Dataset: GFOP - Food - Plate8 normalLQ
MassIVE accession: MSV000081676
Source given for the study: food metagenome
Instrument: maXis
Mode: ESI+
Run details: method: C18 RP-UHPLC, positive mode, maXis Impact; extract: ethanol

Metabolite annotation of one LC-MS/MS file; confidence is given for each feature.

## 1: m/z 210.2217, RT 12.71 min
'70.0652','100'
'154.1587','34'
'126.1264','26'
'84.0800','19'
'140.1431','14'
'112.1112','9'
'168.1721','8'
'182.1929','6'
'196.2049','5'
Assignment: Best ion formula, uncertain: C14H28N+.
Peak assignments: 70.0652 C4H8N+ (loss of C10H20) | 84.0800 C5H10N+ (loss of C9H18) | 112.1112 C7H14N+ (loss of C7H14) | 126.1264 C8H16N+ (loss of C6H12) | 140.1431 C9H18N+ (loss of C5H10) | 154.1587 C10H20N+ (loss of C4H8) | 196.2049 C13H26N+ (loss of CH2)

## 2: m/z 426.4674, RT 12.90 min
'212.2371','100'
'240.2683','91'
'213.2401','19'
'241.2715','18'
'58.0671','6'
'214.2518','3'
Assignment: Ion formula C28H60NO+; adduct and structure open.
Peak assignments: 212.2371 C14H30N+ | 240.2683 C16H34N+ (loss of C12H26O)

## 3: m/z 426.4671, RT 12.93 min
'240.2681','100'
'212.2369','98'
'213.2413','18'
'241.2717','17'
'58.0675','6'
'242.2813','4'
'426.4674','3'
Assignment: Ion formula C28H60NO+; adduct and structure open.
Peak assignments: 212.2369 C14H30N+ | 240.2681 C16H34N+ (loss of C12H26O) | 426.4674 C28H60NO+ precursor

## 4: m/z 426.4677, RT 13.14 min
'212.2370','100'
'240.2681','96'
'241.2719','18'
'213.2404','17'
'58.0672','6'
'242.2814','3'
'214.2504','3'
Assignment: Ion formula C28H60NO+; adduct and structure open.
Peak assignments: 212.2370 C14H30N+ | 240.2681 C16H34N+ (loss of C12H26O)
